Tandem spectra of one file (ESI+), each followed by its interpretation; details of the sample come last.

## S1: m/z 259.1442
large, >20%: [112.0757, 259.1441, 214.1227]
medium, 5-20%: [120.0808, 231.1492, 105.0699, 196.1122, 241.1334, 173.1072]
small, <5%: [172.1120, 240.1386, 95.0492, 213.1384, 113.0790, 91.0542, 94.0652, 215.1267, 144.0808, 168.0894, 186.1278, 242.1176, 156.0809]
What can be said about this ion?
Likely formula C15H18N2O2 ([M+H]+, ion C15H19N2O2+). Confidence 0.80. Observed at 3.8 min.
Peak assignments: 105.0699 C8H9+ (C7H10N2O2 lost) | 112.0757 C6H10NO+ (C9H9NO lost) | 120.0808 C8H10N+ (C7H9NO2 lost) | 172.1120 C12H14N+ (C3H5NO2 lost) | 173.1072 C11H13N2+ (C4H6O2 lost) | 196.1122 C14H14N+ (CH5NO2 lost) | 214.1227 C14H16NO+ (CH3NO lost) | 231.1492 C14H19N2O+ (CO lost) | 241.1334 C15H17N2O+ (H2O lost) | 259.1441 C15H19N2O2+ (precursor)

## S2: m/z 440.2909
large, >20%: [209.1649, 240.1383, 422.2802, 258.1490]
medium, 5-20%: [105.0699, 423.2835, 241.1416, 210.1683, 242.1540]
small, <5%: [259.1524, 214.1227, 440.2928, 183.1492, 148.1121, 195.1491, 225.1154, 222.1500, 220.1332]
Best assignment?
Likely formula C26H37N3O3 ([M+H]+, ion C26H38N3O3+). Confidence 0.75. Observed at 3.7 min.
Peak assignments: 105.0699 C8H9+ | 209.1649 C12H21N2O+ | 214.1227 C14H16NO+ | 240.1383 C16H18NO+ | 242.1540 C16H20NO+ (C10H18N2O2 lost) | 258.1490 C16H20NO2+ (C10H18N2O lost) | 422.2802 C26H36N3O2+ (H2O lost) | 440.2928 C26H38N3O3+ (precursor)

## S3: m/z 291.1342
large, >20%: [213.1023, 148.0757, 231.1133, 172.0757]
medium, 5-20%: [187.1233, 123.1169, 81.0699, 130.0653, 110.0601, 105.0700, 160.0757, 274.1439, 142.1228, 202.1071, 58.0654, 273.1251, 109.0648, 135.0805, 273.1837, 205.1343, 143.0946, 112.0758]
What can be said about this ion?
Composition C15H19N2O4+; not identified further. Confidence 0.96. Observed at 3.7 min.
Structure candidates for C15H18N2O4 [M+H]+, most likely first: CC(=O)OC(C)C(NCc1c[nH]c2ccccc12)C(=O)O, p=7% | CC(=O)Nc1ccccc1CN1CCC(OC(C)=O)C1=O, p=3% | not listed, p=90%
Peak assignments: 58.0654 C3H8N+ | 81.0699 C6H9+ | 105.0700 C8H9+ (C7H10N2O4 lost) | 109.0648 C7H9O+ (C8H10N2O3 lost) | 110.0601 C6H8NO+ (C9H11NO3 lost) | 112.0758 C6H10NO+ (C9H9NO3 lost) | 123.1169 C9H15+ (C6H4N2O4 lost) | 130.0653 C9H8N+ (C6H11NO4 lost) | 135.0805 C9H11O+ (C6H8N2O3 lost) | 148.0757 C9H10NO+ (C6H9NO3 lost) | 160.0757 C10H10NO+ (C5H9NO3 lost) | 172.0757 C11H10NO+ (C4H9NO3 lost) | 187.1233 C12H15N2+ (C3H4O4 lost) | 202.1071 C9H16NO4+ (C6H3N lost) | 205.1343 C12H17N2O+ (C3H2O3 lost) | 213.1023 C13H13N2O+ (C2H6O3 lost) | 231.1133 C13H15N2O2+ (C2H4O2 lost)

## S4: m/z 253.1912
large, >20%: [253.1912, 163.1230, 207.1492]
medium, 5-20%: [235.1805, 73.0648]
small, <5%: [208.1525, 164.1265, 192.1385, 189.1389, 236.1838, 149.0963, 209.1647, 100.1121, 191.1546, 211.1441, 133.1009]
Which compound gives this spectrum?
Likely formula C14H24N2O2 ([M+H]+, ion C14H25N2O2+). Confidence 0.86. Observed at 3.6 min.
Peak assignments: 73.0648 C4H9O+ (C10H16N2O lost) | 163.1230 C10H15N2+ (C4H10O2 lost) | 207.1492 C12H19N2O+ (C2H6O lost) | 235.1805 C14H23N2O+ (H2O lost) | 253.1912 C14H25N2O2+ (precursor)

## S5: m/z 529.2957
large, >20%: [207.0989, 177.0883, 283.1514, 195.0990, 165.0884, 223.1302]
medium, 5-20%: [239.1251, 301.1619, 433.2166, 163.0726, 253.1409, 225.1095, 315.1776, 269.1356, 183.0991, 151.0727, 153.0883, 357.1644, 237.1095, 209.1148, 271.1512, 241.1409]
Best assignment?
Unknown. Observed at 3.8 min.

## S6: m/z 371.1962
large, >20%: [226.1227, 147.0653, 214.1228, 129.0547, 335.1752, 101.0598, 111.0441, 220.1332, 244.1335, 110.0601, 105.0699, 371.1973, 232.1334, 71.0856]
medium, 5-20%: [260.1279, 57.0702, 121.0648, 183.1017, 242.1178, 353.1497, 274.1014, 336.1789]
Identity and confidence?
Best ion formula, uncertain: C21H27N2O4+. Confidence 0.78. Observed at 3.6 min.
Peak assignments: 57.0702 C4H9+ | 71.0856 C5H11+ | 101.0598 C5H9O2+ | 105.0699 C8H9+ | 110.0601 C6H8NO+ | 111.0441 C6H7O2+ | 121.0648 C8H9O+ | 129.0547 C6H9O3+ | 147.0653 C6H11O4+ | 183.1017 C10H15O3+ (C11H12N2O lost) | 214.1228 C14H16NO+ (C7H11NO3 lost) | 220.1332 C13H18NO2+ (C8H9NO2 lost) | 226.1227 C15H16NO+ (C6H11NO3 lost) | 232.1334 C14H18NO2+ (C7H9NO2 lost) | 242.1178 C15H16NO2+ (C6H11NO2 lost) | 244.1335 C15H18NO2+ (C6H9NO2 lost) | 260.1279 C15H18NO3+ (C6H9NO lost) | 335.1752 C21H23N2O2+ (2 H2O lost) | 371.1973 C21H27N2O4+ (precursor)

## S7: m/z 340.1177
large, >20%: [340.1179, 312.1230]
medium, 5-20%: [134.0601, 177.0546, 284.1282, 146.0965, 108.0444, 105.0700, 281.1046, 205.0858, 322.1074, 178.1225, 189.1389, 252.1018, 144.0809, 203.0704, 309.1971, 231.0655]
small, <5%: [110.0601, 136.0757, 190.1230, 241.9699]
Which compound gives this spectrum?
Best ion formula, uncertain: C19H18NO5+. Confidence 0.69. Observed at 3.7 min.
Peak assignments: 105.0700 C8H9+ | 108.0444 C6H6NO+ | 110.0601 C6H8NO+ | 134.0601 C8H8NO+ | 136.0757 C8H10NO+ | 144.0809 C10H10N+ (C9H8O5 lost) | 146.0965 C10H12N+ (C9H6O5 lost) | 177.0546 C10H9O3+ (C9H9NO2 lost) | 203.0704 C12H11O3+ (C7H7NO2 lost) | 205.0858 C12H13O3+ (C7H5NO2 lost) | 231.0655 C13H11O4+ (C6H7NO lost) | 252.1018 C16H14NO2+ (C3H4O3 lost) | 281.1046 C17H15NO3+• | 284.1282 C17H18NO3+ (C2O2 lost) | 312.1230 C18H18NO4+ (CO lost) | 322.1074 C19H16NO4+ (H2O lost) | 340.1179 C19H18NO5+ (precursor)

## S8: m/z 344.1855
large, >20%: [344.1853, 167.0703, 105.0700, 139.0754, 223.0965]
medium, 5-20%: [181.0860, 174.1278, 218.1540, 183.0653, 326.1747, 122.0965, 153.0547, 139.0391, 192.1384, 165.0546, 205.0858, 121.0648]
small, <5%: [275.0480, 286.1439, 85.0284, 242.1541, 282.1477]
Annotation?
Composition C20H26NO4+; not identified further. Confidence 1.00. Observed at 3.5 min.
Peak assignments: 85.0284 C4H5O2+ | 105.0700 C8H9+ | 121.0648 C8H9O+ | 122.0965 C8H12N+ | 139.0391 C7H7O3+ | 139.0754 C8H11O2+ | 153.0547 C8H9O3+ (C12H17NO lost) | 165.0546 C9H9O3+ (C11H17NO lost) | 167.0703 C9H11O3+ (C11H15NO lost) | 174.1278 C12H16N+ (C8H10O4 lost) | 181.0860 C10H13O3+ (C10H13NO lost) | 183.0653 C9H11O4+ (C11H15N lost) | 192.1384 C12H18NO+ (C8H8O3 lost) | 205.0858 C12H13O3+ (C8H13NO lost) | 218.1540 C14H20NO+ (C6H6O3 lost) | 223.0965 C12H15O4+ (C8H11N lost) | 242.1541 C16H20NO+ (C4H6O3 lost) | 286.1439 C17H20NO3+ (C3H6O lost) | 326.1747 C20H24NO3+ (H2O lost) | 344.1853 C20H26NO4+ (precursor)

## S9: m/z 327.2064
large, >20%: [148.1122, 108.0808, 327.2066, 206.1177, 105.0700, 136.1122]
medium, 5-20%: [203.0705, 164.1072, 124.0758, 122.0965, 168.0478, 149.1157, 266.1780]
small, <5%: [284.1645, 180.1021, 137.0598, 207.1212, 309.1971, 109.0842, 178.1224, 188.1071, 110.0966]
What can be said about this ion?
Best ion formula, uncertain: C20H27N2O2+. Confidence 0.63. Observed at 3.9 min.
Peak assignments: 105.0700 C8H9+ | 108.0808 C7H10N+ | 122.0965 C8H12N+ | 124.0758 C7H10NO+ | 136.1122 C9H14N+ (C11H13NO2 lost) | 148.1122 C10H14N+ (C10H13NO2 lost) | 164.1072 C10H14NO+ (C10H13NO lost) | 206.1177 C12H16NO2+ (C8H11N lost) | 327.2066 C20H27N2O2+ (precursor)

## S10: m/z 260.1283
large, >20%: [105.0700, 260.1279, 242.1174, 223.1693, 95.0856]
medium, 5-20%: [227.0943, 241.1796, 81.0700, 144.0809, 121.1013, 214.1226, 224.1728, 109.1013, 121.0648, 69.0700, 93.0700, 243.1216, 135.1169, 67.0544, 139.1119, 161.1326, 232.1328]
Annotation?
Composition C15H18NO3+; not identified further. Confidence 1.00. Observed at 3.7 min.
Peak assignments: 67.0544 C5H7+ (C10H11NO3 lost) | 69.0700 C5H9+ (C10H9NO3 lost) | 81.0700 C6H9+ (C9H9NO3 lost) | 93.0700 C7H9+ (C8H9NO3 lost) | 95.0856 C7H11+ (C8H7NO3 lost) | 105.0700 C8H9+ (C7H9NO3 lost) | 109.1013 C8H13+ (C7H5NO3 lost) | 121.0648 C8H9O+ (C7H9NO2 lost) | 121.1013 C9H13+ (C6H5NO3 lost) | 135.1169 C10H15+ (C5H3NO3 lost) | 139.1119 C9H15O+ (C6H3NO2 lost) | 144.0809 C10H10N+ (C5H8O3 lost) | 161.1326 C12H17+ (C3HNO3 lost) | 214.1226 C14H16NO+ (CH2O2 lost) | 227.0943 C14H13NO2+• | 232.1328 C14H18NO2+ (CO lost) | 242.1174 C15H16NO2+ (H2O lost) | 260.1279 C15H18NO3+ (precursor)

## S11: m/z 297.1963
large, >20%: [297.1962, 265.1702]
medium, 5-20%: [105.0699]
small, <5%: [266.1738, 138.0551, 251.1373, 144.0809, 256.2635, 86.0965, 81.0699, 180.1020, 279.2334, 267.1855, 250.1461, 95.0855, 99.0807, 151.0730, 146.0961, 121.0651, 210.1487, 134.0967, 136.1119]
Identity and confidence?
Composition C19H25N2O+; not identified further. Confidence 0.98. Observed at 4.0 min.
Peak assignments: 105.0699 C8H9+ (C11H16N2O lost) | 265.1702 C18H21N2+ (CH4O lost) | 297.1962 C19H25N2O+ (precursor)

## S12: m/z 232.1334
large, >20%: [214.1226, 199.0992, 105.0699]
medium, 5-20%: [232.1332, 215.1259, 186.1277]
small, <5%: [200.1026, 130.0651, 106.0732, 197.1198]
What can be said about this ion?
Composition C14H18NO2+; not identified further. Confidence 0.99. Observed at 3.8 min.
Peak assignments: 105.0699 C8H9+ (C6H9NO2 lost) | 186.1277 C13H16N+ (CH2O2 lost) | 199.0992 C13H13NO+• | 214.1226 C14H16NO+ (H2O lost) | 232.1332 C14H18NO2+ (precursor)

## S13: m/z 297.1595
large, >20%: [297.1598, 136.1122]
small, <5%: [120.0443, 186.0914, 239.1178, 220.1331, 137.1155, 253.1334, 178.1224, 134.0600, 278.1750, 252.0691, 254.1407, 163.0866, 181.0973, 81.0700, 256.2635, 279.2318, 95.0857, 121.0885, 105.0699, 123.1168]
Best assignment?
Composition C18H21N2O2+; not identified further. Confidence 1.00. Observed at 3.6 min.
Peak assignments: 120.0443 C7H6NO+ (C11H15NO lost) | 134.0600 C8H8NO+ (C10H13NO lost) | 136.1122 C9H14N+ (C9H7NO2 lost) | 178.1224 C11H16NO+ (C7H5NO lost) | 186.0914 C12H12NO+ (C6H9NO lost) | 220.1331 C13H18NO2+ (C5H3N lost) | 239.1178 C15H15N2O+ (C3H6O lost) | 253.1334 C16H17N2O+ (C2H4O lost) | 297.1598 C18H21N2O2+ (precursor)

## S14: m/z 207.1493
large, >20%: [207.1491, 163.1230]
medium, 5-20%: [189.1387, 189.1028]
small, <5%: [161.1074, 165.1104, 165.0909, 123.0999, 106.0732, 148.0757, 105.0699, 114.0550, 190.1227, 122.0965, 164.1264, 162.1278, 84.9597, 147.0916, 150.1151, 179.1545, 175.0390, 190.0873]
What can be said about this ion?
Composition C12H19N2O+; not identified further. Confidence 0.97. Observed at 3.7 min.
Peak assignments: 105.0699 C8H9+ (C4H10N2O lost) | 122.0965 C8H12N+ (C4H7NO lost) | 148.0757 C9H10NO+ (C3H9N lost) | 161.1074 C10H13N2+ (C2H6O lost) | 163.1230 C10H15N2+ (C2H4O lost) | 189.1387 C12H17N2+ (H2O lost) | 190.1227 C12H16NO+ (NH3 lost) | 207.1491 C12H19N2O+ (precursor)

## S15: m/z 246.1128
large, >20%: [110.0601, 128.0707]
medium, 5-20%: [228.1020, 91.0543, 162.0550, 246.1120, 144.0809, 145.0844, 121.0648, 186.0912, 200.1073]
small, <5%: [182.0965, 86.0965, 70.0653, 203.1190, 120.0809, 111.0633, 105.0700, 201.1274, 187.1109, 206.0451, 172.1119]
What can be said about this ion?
Composition C14H16NO3+; not identified further. Confidence 1.00. Observed at 3.9 min.
Peak assignments: 91.0543 C7H7+ (C7H9NO3 lost) | 110.0601 C6H8NO+ (C8H8O2 lost) | 121.0648 C8H9O+ (C6H7NO2 lost) | 128.0707 C6H10NO2+ (C8H6O lost) | 144.0809 C10H10N+ (C4H6O3 lost) | 162.0550 C9H8NO2+ (C5H8O lost) | 182.0965 C13H12N+ (CH2O2 + H2O lost) | 186.0912 C12H12NO+ (C2H4O2 lost) | 200.1073 C13H14NO+ (CH2O2 lost) | 228.1020 C14H14NO2+ (H2O lost) | 246.1120 C14H16NO3+ (precursor)

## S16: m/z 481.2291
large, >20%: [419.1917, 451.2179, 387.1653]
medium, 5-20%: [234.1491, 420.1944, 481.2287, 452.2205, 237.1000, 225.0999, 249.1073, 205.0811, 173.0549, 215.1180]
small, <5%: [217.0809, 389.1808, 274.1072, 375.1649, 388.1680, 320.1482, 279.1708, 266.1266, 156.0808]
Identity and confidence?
No confident match or formula. Observed at 3.9 min.

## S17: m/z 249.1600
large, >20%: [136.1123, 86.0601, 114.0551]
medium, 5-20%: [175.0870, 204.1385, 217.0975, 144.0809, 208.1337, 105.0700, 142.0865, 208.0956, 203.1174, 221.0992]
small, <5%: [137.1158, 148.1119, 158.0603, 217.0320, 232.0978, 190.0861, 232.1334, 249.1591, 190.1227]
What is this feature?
Best ion formula, uncertain: C14H21N2O2+. Confidence 0.83. Observed at 4.0 min.
Peak assignments: 86.0601 C4H8NO+ (C10H13NO lost) | 105.0700 C8H9+ (C6H12N2O2 lost) | 114.0551 C5H8NO2+ (C9H13N lost) | 136.1123 C9H14N+ (C5H7NO2 lost) | 142.0865 C7H12NO2+ (C7H9N lost) | 144.0809 C10H10N+ (C4H11NO2 lost) | 148.1119 C10H14N+ (C4H7NO2 lost) | 175.0870 C10H11N2O+ (C4H10O lost) | 203.1174 C12H15N2O+ (C2H6O lost) | 204.1385 C13H18NO+ (CH3NO lost) | 208.1337 C12H18NO2+ (C2H3N lost) | 249.1591 C14H21N2O2+ (precursor)

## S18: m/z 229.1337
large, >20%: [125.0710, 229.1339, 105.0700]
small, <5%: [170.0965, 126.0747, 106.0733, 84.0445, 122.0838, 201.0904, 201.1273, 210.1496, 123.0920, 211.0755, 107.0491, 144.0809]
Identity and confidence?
Likely formula C14H16N2O ([M+H]+, ion C14H17N2O+). Confidence 0.88. Observed at 3.9 min.
Peak assignments: 105.0700 C8H9+ (C6H8N2O lost) | 125.0710 C6H9N2O+ (C8H8 lost) | 170.0965 C12H12N+ (C2H5NO lost) | 229.1339 C14H17N2O+ (precursor)

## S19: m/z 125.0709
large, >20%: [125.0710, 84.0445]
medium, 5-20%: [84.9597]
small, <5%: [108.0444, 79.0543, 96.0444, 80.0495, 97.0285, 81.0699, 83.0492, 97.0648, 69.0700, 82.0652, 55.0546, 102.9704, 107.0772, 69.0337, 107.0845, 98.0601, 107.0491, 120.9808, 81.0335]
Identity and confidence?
Composition C6H9N2O+; not identified further. Confidence 1.00. Observed at 3.7 min.
Peak assignments: 55.0546 C4H7+ (C2H2N2O lost) | 69.0337 C4H5O+ (C2H4N2 lost) | 69.0700 C5H9+ (CN2O lost) | 80.0495 C5H6N+ (CH3NO lost) | 81.0335 C5H5O+ (CH4N2 lost) | 82.0652 C5H8N+ (HNCO lost) | 83.0492 C5H7O+ (CH2N2 lost) | 84.0445 C4H6NO+ (C2H3N lost) | 96.0444 C5H6NO+ (CH3N lost) | 98.0601 C5H8NO+ (HCN lost) | 108.0444 C6H6NO+ (NH3 lost) | 125.0710 C6H9N2O+ (precursor)

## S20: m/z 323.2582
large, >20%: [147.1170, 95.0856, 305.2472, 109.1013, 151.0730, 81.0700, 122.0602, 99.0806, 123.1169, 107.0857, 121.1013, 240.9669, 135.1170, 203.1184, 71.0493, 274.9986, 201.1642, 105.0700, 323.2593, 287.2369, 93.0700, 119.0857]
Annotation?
Likely formula C20H34O3 ([M+H]+, ion C20H35O3+). Confidence 0.84. Observed at 3.9 min.
Peak assignments: 71.0493 C4H7O+ | 81.0700 C6H9+ | 93.0700 C7H9+ | 95.0856 C7H11+ | 99.0806 C6H11O+ | 105.0700 C8H9+ | 107.0857 C8H11+ | 109.1013 C8H13+ | 119.0857 C9H11+ | 121.1013 C9H13+ | 123.1169 C9H15+ | 135.1170 C10H15+ (C10H20O3 lost) | 147.1170 C11H15+ (C9H20O3 lost) | 287.2369 C20H31O+ (2 H2O lost) | 305.2472 C20H33O2+ (H2O lost) | 323.2593 C20H35O3+ (precursor)

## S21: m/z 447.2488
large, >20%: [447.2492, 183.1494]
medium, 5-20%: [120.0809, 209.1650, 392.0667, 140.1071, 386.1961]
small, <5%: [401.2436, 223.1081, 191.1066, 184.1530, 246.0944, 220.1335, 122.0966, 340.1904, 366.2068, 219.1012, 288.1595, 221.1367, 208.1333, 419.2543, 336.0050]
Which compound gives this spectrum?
Best ion formula, uncertain: C24H35N2O6+. Confidence 0.80. Observed at 3.9 min.
Peak assignments: 120.0809 C8H10N+ | 122.0966 C8H12N+ | 140.1071 C8H14NO+ | 183.1494 C10H19N2O+ | 191.1066 C12H15O2+ | 209.1650 C12H21N2O+ | 219.1012 C13H15O3+ | 220.1335 C13H18NO2+ | 223.1081 C11H15N2O3+ | 288.1595 C17H22NO3+ (C7H13NO3 lost) | 340.1904 C21H26NO3+ (C3H9NO3 lost) | 366.2068 C23H28NO3+ (CH7NO3 lost) | 386.1961 C22H28NO5+ (C2H7NO lost) | 401.2436 C23H33N2O4+ (CH2O2 lost) | 447.2492 C24H35N2O6+ (precursor)

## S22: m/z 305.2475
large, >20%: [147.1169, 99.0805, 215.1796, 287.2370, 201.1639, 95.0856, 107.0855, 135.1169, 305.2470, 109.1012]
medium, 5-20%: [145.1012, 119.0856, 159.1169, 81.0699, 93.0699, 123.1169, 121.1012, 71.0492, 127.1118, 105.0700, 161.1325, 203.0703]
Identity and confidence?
Likely formula C20H32O2 ([M+H]+, ion C20H33O2+). Confidence 0.84. Observed at 3.8 min.
Peak assignments: 71.0492 C4H7O+ | 81.0699 C6H9+ | 93.0699 C7H9+ | 95.0856 C7H11+ | 99.0805 C6H11O+ | 105.0700 C8H9+ | 107.0855 C8H11+ (C12H22O2 lost) | 109.1012 C8H13+ (C12H20O2 lost) | 119.0856 C9H11+ (C11H22O2 lost) | 121.1012 C9H13+ (C11H20O2 lost) | 123.1169 C9H15+ (C11H18O2 lost) | 127.1118 C8H15O+ (C12H18O lost) | 135.1169 C10H15+ (C10H18O2 lost) | 145.1012 C11H13+ (C9H20O2 lost) | 147.1169 C11H15+ (C9H18O2 lost) | 159.1169 C12H15+ (C8H18O2 lost) | 161.1325 C12H17+ (C8H16O2 lost) | 201.1639 C15H21+ (C5H12O2 lost) | 215.1796 C16H23+ (C4H10O2 lost) | 287.2370 C20H31O+ (H2O lost) | 305.2470 C20H33O2+ (precursor)

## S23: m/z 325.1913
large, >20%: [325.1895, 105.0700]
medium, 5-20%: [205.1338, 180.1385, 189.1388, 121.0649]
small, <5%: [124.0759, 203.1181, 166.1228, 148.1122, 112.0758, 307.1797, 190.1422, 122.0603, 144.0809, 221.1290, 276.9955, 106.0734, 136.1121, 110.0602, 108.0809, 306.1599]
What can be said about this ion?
Composition C20H25N2O2+; not identified further. Confidence 1.00. Observed at 3.7 min.
Peak assignments: 105.0700 C8H9+ | 112.0758 C6H10NO+ | 121.0649 C8H9O+ | 122.0603 C7H8NO+ | 124.0759 C7H10NO+ | 144.0809 C10H10N+ (C10H15NO2 lost) | 148.1122 C10H14N+ (C10H11NO2 lost) | 166.1228 C10H16NO+ (C10H9NO lost) | 180.1385 C11H18NO+ (C9H7NO lost) | 189.1388 C12H17N2+ (C8H8O2 lost) | 203.1181 C12H15N2O+ (C8H10O lost) | 205.1338 C12H17N2O+ (C8H8O lost) | 221.1290 C12H17N2O2+ (C8H8 lost) | 307.1797 C20H23N2O+ (H2O lost) | 325.1895 C20H25N2O2+ (precursor)

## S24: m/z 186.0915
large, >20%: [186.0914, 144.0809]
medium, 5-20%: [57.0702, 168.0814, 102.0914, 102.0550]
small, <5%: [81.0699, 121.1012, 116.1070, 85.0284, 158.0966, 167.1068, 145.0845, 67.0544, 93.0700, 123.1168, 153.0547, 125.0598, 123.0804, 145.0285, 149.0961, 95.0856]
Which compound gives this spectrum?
Composition C12H12NO+; not identified further. Confidence 0.99. Observed at 3.6 min.
Peak assignments: 67.0544 C5H7+ (C7H5NO lost) | 81.0699 C6H9+ (C6H3NO lost) | 93.0700 C7H9+ (C5H3NO lost) | 144.0809 C10H10N+ (C2H2O lost) | 158.0966 C11H12N+ (CO lost) | 168.0814 C12H10N+ (H2O lost) | 186.0914 C12H12NO+ (precursor)

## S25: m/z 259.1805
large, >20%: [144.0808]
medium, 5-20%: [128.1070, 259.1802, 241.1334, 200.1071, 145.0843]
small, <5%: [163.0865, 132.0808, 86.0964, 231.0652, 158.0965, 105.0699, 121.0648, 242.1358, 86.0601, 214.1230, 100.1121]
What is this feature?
Likely formula C16H22N2O ([M+H]+, ion C16H23N2O+). Likely class: Indoles and derivatives. Confidence 0.94. Observed at 3.6 min.
Peak assignments: 128.1070 C7H14NO+ (C9H9N lost) | 144.0808 C10H10N+ (C6H13NO lost) | 200.1071 C13H14NO+ (C3H9N lost) | 259.1802 C16H23N2O+ (precursor)

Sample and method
Organism or sample type: Alternaria
Mass spectrometer: Q Exactive
Method: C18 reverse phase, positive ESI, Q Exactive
Time: 3 weeks
Extract: ethyl acetate
Material: fungal culture extract
Project: Chemical and Genetic Fungal Diversity
